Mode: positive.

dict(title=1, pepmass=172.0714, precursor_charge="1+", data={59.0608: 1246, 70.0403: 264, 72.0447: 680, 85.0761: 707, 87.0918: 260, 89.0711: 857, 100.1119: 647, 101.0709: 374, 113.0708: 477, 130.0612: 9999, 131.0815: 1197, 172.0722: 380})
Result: C6H10N3O3+; most likely C6H9N3O3 as [M+H]+. No structure assigned. Estimated probability 0.98. RT = 489 s.
Candidates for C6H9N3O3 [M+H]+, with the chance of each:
  0.09 CC(=O)NC1CNC(=O)NC1=O (in silico)
  0.08 N-(4-methyl-2,5-dioxoimidazolidin-4-yl)acetamide, CC(=O)NC1(C)NC(=O)NC1=O
  0.07 N-[(2,5-dioxoimidazolidin-4-yl)methyl]acetamide, CC(=O)NCC1NC(=O)NC1=O
  0.05 N-(3-methyl-2,5-dioxoimidazolidin-4-yl)acetamide, CC(=O)NC1C(=O)NC(=O)N1C
  0.71 none of these
Peaks:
  59.0608: C2H7N2+ (C4H3NO3 lost)
  72.0447: C3H6NO+ (C3H4N2O2 lost)
  85.0761: C4H9N2+ (C2HNO3 lost)
  89.0711: C3H9N2O+ (C3HNO2 lost)
  113.0708: C5H9N2O+ (CHNO2 lost)
  130.0612: C4H8N3O2+ (C2H2O lost)
  172.0722: C6H10N3O3+ precursor

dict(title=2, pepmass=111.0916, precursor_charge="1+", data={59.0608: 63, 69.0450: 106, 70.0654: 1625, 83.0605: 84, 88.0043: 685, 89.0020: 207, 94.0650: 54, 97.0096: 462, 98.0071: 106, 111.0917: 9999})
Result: The ion is C6H11N2+. Estimated probability 1.00. RT = 473 s.
Peaks:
  69.0450: C3H5N2+ (C3H6 lost)
  70.0654: C4H8N+ (C2H3N lost)
  83.0605: C4H7N2+ (C2H4 lost)
  111.0917: C6H11N2+ precursor

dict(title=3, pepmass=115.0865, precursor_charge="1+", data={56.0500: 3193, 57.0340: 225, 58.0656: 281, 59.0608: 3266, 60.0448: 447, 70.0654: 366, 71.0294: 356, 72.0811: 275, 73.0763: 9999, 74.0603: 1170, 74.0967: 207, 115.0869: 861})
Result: C5H11N2O+; most likely C5H10N2O as [M+H]+. No structure assigned. Estimated probability 0.90. RT = 468 s.
Candidates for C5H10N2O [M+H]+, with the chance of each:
  0.11 N-(1-aminopropylidene)acetamide, CCC(N)=NC(C)=O
  0.05 N-ethanimidoyl-N-methylacetamide, CC(=N)N(C)C(C)=O
  0.84 none of these
Peaks:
  56.0500: C3H6N+ (C2H5NO lost)
  59.0608: C2H7N2+ (C3H4O lost)
  60.0448: C2H6NO+ (C3H5N lost)
  73.0763: C3H9N2+ (C2H2O lost)
  74.0603: C3H8NO+ (C2H3N lost)
  115.0869: C5H11N2O+ precursor

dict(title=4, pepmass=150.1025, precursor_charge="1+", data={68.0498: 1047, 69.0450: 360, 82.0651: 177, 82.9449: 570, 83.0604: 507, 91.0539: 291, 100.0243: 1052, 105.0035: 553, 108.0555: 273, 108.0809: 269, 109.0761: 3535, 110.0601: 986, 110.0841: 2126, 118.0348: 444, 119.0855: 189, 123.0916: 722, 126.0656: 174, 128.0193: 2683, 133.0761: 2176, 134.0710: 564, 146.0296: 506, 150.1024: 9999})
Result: The ion is C8H12N3+. Estimated probability 0.99. RT = 438 s.
Peaks:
  68.0498: C4H6N+ (C4H6N2 lost)
  69.0450: C3H5N2+ (C5H7N lost)
  82.0651: C5H8N+ (C3H4N2 lost)
  83.0604: C4H7N2+ (C4H5N lost)
  91.0539: C7H7+ (CH5N3 lost)
  108.0555: C5H6N3+ (C3H6 lost)
  108.0809: C7H10N+ (CH2N2 lost)
  109.0761: C6H9N2+ (C2H3N lost)
  123.0916: C7H11N2+ (HCN lost)
  133.0761: C8H9N2+ (NH3 lost)
  134.0710: C7H8N3+ (CH4 lost)
  150.1024: C8H12N3+ precursor

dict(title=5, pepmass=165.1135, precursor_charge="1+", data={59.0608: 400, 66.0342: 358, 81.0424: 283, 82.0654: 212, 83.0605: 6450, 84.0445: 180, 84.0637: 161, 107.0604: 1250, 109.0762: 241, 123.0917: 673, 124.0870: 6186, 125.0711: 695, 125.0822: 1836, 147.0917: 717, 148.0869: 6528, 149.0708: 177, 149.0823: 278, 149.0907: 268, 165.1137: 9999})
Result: The ion is C8H13N4+. Estimated probability 1.00. RT = 493 s.
Peaks:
  59.0608: C2H7N2+ (C6H6N2 lost)
  66.0342: C4H4N+ (C4H9N3 lost)
  83.0605: C4H7N2+ (C4H6N2 lost)
  107.0604: C6H7N2+ (C2H6N2 lost)
  123.0917: C7H11N2+ (CH2N2 lost)
  124.0870: C6H10N3+ (C2H3N lost)
  125.0822: C5H9N4+ (C3H4 lost)
  148.0869: C8H10N3+ (NH3 lost)
  149.0823: C7H9N4+ (CH4 lost)
  165.1137: C8H13N4+ precursor

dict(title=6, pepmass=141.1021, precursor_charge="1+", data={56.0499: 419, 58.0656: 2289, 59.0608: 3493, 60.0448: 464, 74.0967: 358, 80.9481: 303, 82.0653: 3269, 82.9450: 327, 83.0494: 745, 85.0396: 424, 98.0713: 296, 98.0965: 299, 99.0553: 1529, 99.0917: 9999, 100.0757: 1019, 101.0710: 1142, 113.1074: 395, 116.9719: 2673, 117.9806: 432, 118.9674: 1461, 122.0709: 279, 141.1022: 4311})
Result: C7H13N2O+; most likely C7H12N2O as [M+H]+. No structure assigned. Estimated probability 0.91. RT = 470 s.
Peaks:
  56.0499: C3H6N+ (C4H7NO lost)
  58.0656: C3H8N+ (C4H5NO lost)
  59.0608: C2H7N2+ (C5H6O lost)
  60.0448: C2H6NO+ (C5H7N lost)
  82.0653: C5H8N+ (C2H5NO lost)
  83.0494: C5H7O+ (C2H6N2 lost)
  85.0396: C3H5N2O+ (C4H8 lost)
  99.0553: C4H7N2O+ (C3H6 lost)
  99.0917: C5H11N2+ (C2H2O lost)
  100.0757: C5H10NO+ (C2H3N lost)
  101.0710: C4H9N2O+ (C3H4 lost)
  141.1022: C7H13N2O+ precursor

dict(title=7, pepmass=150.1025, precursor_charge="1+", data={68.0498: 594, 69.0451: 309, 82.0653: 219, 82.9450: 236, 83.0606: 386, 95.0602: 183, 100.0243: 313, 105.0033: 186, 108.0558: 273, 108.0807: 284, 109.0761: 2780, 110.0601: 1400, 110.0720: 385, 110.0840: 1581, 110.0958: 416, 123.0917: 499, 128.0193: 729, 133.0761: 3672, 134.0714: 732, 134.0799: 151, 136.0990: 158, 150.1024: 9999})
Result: The ion is C8H12N3+. Estimated probability 1.00. RT = 490 s.
Peaks:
  68.0498: C4H6N+ (C4H6N2 lost)
  69.0451: C3H5N2+ (C5H7N lost)
  82.0653: C5H8N+ (C3H4N2 lost)
  83.0606: C4H7N2+ (C4H5N lost)
  95.0602: C5H7N2+ (C3H5N lost)
  108.0558: C5H6N3+ (C3H6 lost)
  108.0807: C7H10N+ (CH2N2 lost)
  109.0761: C6H9N2+ (C2H3N lost)
  110.0720: C5H8N3+ (C3H4 lost)
  110.0958: C7H12N+ (CN2 lost)
  123.0917: C7H11N2+ (HCN lost)
  133.0761: C8H9N2+ (NH3 lost)
  134.0714: C7H8N3+ (CH4 lost)
  150.1024: C8H12N3+ precursor

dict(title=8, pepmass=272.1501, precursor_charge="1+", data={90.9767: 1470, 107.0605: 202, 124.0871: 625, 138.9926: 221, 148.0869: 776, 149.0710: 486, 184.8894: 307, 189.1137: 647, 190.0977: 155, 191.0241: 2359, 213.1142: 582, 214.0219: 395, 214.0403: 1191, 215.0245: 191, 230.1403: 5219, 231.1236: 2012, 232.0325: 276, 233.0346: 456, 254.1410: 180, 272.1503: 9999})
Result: The ion is C14H18N5O+. Another ion of the same compound would help confirm this. Estimated probability 0.94. RT = 492 s.
Peaks:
  124.0871: C6H10N3+ (C8H8N2O lost)
  148.0869: C8H10N3+ (C6H8N2O lost)
  149.0710: C8H9N2O+ (C6H9N3 lost)
  189.1137: C10H13N4+ (C4H5NO lost)
  213.1142: C12H13N4+ (C2H5NO lost)
  230.1403: C12H16N5+ (C2H2O lost)
  231.1236: C12H15N4O+ (C2H3N lost)
  272.1503: C14H18N5O+ precursor

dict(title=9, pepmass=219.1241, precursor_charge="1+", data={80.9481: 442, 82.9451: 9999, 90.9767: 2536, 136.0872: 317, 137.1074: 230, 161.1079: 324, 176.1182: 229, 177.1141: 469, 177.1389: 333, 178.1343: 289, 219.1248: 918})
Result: No confident match or formula. RT = 491 s

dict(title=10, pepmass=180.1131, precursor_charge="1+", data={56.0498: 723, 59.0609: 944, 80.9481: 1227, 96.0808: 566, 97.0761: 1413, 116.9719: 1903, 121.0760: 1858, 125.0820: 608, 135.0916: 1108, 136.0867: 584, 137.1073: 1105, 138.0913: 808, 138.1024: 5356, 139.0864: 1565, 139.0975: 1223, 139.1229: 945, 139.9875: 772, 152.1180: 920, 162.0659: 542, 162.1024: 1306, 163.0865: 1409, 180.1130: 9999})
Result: The ion is C9H14N3O+. Estimated probability 0.99. RT = 490 s.
Peaks:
  56.0498: C3H6N+ (C6H8N2O lost)
  59.0609: C2H7N2+ (C7H7NO lost)
  96.0808: C6H10N+ (C3H4N2O lost)
  97.0761: C5H9N2+ (C4H5NO lost)
  121.0760: C7H9N2+ (C2H5NO lost)
  135.0916: C8H11N2+ (CH3NO lost)
  136.0867: C7H10N3+ (C2H4O lost)
  137.1073: C8H13N2+ (HNCO lost)
  138.0913: C8H12NO+ (CH2N2 lost)
  138.1024: C7H12N3+ (C2H2O lost)
  139.0864: C7H11N2O+ (C2H3N lost)
  152.1180: C8H14N3+ (CO lost)
  162.1024: C9H12N3+ (H2O lost)
  163.0865: C9H11N2O+ (NH3 lost)
  180.1130: C9H14N3O+ precursor

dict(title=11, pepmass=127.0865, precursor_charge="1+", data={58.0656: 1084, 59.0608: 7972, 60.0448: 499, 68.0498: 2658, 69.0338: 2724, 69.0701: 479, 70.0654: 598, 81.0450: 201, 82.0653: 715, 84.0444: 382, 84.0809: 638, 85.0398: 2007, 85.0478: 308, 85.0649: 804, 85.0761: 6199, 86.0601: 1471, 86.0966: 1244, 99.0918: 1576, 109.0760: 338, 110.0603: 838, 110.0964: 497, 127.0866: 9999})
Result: C6H11N2O+; most likely C6H10N2O as [M+H]+. No structure assigned. Estimated probability 0.91. RT = 472 s.
Candidates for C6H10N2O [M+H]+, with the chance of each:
  0.45 2,4-dimethyl-4,5-dihydro-1H-pyrimidin-6-one, CC1=NC(C)CC(=O)N1
  0.06 2-methyl-1,4,5,6-tetrahydro-1,3-diazepin-7-one, CC1=NCCCC(=O)N1
  0.49 none of these
Peaks:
  58.0656: C3H8N+ (C3H3NO lost)
  59.0608: C2H7N2+ (C4H4O lost)
  60.0448: C2H6NO+ (C4H5N lost)
  68.0498: C4H6N+ (C2H5NO lost)
  69.0338: C4H5O+ (C2H6N2 lost)
  69.0701: C5H9+ (CH2N2O lost)
  70.0654: C4H8N+ (C2H3NO lost)
  82.0653: C5H8N+ (CH3NO lost)
  84.0444: C4H6NO+ (C2H5N lost)
  84.0809: C5H10N+ (HNCO lost)
  85.0398: C3H5N2O+ (C3H6 lost)
  85.0649: C5H9O+ (CH2N2 lost)
  85.0761: C4H9N2+ (C2H2O lost)
  86.0601: C4H8NO+ (C2H3N lost)
  99.0918: C5H11N2+ (CO lost)
  109.0760: C6H9N2+ (H2O lost)
  110.0603: C6H8NO+ (NH3 lost)
  127.0866: C6H11N2O+ precursor

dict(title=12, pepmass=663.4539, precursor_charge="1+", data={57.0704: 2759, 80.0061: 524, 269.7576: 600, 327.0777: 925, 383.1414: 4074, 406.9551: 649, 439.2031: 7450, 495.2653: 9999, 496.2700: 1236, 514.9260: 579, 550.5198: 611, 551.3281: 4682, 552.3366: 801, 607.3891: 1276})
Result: Not annotated. RT = 453 s

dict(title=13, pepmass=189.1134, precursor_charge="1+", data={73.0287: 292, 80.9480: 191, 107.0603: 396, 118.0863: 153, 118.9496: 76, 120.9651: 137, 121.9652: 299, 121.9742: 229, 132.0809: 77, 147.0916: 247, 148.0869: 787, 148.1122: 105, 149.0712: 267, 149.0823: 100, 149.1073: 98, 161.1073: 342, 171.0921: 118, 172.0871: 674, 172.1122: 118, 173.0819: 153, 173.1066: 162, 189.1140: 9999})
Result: The ion is C10H13N4+. Estimated probability 0.94. RT = 493 s.
Peaks:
  107.0603: C6H7N2+ (C4H6N2 lost)
  132.0809: C9H10N+ (CH3N3 lost)
  147.0916: C9H11N2+ (CH2N2 lost)
  148.0869: C8H10N3+ (C2H3N lost)
  149.0823: C7H9N4+ (C3H4 lost)
  149.1073: C9H13N2+ (CN2 lost)
  172.0871: C10H10N3+ (NH3 lost)
  173.0819: C9H9N4+ (CH4 lost)
  189.1140: C10H13N4+ precursor

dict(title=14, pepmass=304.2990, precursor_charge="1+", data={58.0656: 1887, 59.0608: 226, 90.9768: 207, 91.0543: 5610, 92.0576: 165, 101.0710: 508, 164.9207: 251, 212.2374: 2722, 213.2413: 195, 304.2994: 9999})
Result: Benzododecinium, CCCCCCCCCCCC[N+](C)(C)Cc1ccccc1 or a close isomer (C21H38N, [M]+). Class: Benzene and substituted derivatives. Estimated probability 0.95. RT = 492 s.
Candidates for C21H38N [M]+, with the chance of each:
  0.48 Benzododecinium, CCCCCCCCCCCC[N+](C)(C)Cc1ccccc1
  0.52 none of these
Peaks:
  58.0656: C3H8N+
  91.0543: C7H7+
  212.2374: C14H30N+ (C7H8 lost)
  304.2994: C21H38N+ precursor

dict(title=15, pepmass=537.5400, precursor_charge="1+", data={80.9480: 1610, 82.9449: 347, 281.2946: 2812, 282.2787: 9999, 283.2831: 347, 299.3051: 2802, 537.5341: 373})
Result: No confident match or formula. RT = 490 s

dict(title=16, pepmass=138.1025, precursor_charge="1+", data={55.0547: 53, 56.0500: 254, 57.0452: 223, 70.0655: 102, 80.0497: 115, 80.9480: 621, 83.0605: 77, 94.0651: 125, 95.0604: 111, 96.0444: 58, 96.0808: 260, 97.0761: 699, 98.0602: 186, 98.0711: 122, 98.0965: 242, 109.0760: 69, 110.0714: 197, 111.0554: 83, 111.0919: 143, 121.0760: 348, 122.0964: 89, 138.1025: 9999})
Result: The ion is C7H12N3+. Estimated probability 1.00. RT = 490 s.
Peaks:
  55.0547: C4H7+ (C3H5N3 lost)
  56.0500: C3H6N+ (C4H6N2 lost)
  57.0452: C2H5N2+ (C5H7N lost)
  70.0655: C4H8N+ (C3H4N2 lost)
  80.0497: C5H6N+ (C2H6N2 lost)
  83.0605: C4H7N2+ (C3H5N lost)
  94.0651: C6H8N+ (CH4N2 lost)
  95.0604: C5H7N2+ (C2H5N lost)
  96.0808: C6H10N+ (CH2N2 lost)
  97.0761: C5H9N2+ (C2H3N lost)
  98.0711: C4H8N3+ (C3H4 lost)
  98.0965: C6H12N+ (CN2 lost)
  109.0760: C6H9N2+ (CH3N lost)
  110.0714: C5H8N3+ (C2H4 lost)
  111.0919: C6H11N2+ (HCN lost)
  121.0760: C7H9N2+ (NH3 lost)
  138.1025: C7H12N3+ precursor

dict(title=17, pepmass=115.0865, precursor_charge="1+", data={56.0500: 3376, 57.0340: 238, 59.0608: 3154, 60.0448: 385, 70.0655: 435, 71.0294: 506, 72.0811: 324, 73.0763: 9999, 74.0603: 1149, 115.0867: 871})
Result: C5H11N2O+; most likely C5H10N2O as [M+H]+. No structure assigned. Estimated probability 0.90. RT = 489 s.
Candidates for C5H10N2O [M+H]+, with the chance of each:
  0.11 N-(1-aminopropylidene)acetamide, CCC(N)=NC(C)=O
  0.05 N-ethanimidoyl-N-methylacetamide, CC(=N)N(C)C(C)=O
  0.84 none of these
Peaks:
  56.0500: C3H6N+ (C2H5NO lost)
  59.0608: C2H7N2+ (C3H4O lost)
  70.0655: C4H8N+ (CH3NO lost)
  73.0763: C3H9N2+ (C2H2O lost)
  74.0603: C3H8NO+ (C2H3N lost)
  115.0867: C5H11N2O+ precursor

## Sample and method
Source given for the study: environmental samples
Instrument: Q Exactive
Preparation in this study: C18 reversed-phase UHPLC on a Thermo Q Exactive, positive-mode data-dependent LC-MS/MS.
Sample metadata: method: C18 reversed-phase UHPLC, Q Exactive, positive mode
Title: EMP 500 Metabolomics
MassIVE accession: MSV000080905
